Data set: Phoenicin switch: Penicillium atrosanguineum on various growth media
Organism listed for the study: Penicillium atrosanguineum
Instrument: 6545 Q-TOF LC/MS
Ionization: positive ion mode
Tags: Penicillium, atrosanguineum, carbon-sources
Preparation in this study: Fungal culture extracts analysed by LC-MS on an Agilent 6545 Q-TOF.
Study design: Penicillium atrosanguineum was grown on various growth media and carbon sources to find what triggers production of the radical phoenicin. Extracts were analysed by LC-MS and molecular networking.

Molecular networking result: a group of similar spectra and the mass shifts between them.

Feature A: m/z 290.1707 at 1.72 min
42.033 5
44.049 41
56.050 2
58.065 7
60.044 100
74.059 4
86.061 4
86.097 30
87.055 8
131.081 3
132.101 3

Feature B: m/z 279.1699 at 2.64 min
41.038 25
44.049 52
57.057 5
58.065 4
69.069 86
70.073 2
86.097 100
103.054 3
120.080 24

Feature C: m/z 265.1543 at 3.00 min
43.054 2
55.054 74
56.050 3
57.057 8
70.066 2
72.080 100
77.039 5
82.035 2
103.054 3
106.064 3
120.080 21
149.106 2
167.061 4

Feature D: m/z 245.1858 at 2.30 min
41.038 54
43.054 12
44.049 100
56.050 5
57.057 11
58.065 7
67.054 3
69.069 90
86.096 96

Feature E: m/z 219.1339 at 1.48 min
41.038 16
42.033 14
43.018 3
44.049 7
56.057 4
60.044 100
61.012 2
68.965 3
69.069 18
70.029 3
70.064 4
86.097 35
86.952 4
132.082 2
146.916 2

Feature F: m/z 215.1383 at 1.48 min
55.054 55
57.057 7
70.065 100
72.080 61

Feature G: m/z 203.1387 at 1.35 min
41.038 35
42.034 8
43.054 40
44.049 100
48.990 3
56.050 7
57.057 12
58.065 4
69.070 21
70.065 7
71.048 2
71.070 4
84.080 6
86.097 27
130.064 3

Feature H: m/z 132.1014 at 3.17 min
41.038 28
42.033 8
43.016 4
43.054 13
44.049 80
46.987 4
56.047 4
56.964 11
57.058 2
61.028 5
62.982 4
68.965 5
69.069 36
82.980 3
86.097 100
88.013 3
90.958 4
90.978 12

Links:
B - C: 14.016 (+CH2)
B - H: 147.068 (+C9H9NO)
C - F: 50.016 (+C4H2)
D - H: 113.084 (+C6H11NO)
D - G: 42.047 (+C3H6)
E - G: 15.995 (+O)
A - E: 71.037 (+C3H5NO)

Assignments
B: H-Ile-Phe, CCC(C)C(N)C(=O)NC(Cc1ccccc1)C(=O)O or a close isomer (C15H22N2O3, [M+H]+). Class: Carboxylic acids and derivatives.
C: C14H20N2O3, seen as [M+H]+. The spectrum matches Valylphenylalanine, CC(C)C(N)C(=O)NC(Cc1ccccc1)C(=O)O (MSI level 2). Belongs to Organic acids and derivatives > Carboxylic acids and derivatives.
H: [M+H]+ of C6H13NO2. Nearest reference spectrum Leucine, CC(C)CC(N)C(=O)O; the fit is partial, so an isomer is as likely. The spectrum does not separate it from Isoleucine (CCC(C)C(N)C(=O)O). Compound class: Organic acids and derivatives / Carboxylic acids and derivatives.
F: Ion C10H19N2O3+, likely [M+H]+ of C10H18N2O3; structure open. Class: Carboxylic acids and derivatives.
D: Ion C12H25N2O3+, likely [M+H]+ of C12H24N2O3; structure open. Class: Carboxylic acids and derivatives.
G: Ion C9H19N2O3+, likely [M+H]+ of C9H18N2O3; structure open. Class: Carboxylic acids and derivatives.
E: Ion C9H19N2O4+, likely [M+H]+ of C9H18N2O4; structure open. Class: Carboxylic acids and derivatives.
A: Ion C12H24N3O5+, likely [M+H]+ of C12H23N3O5; structure open.
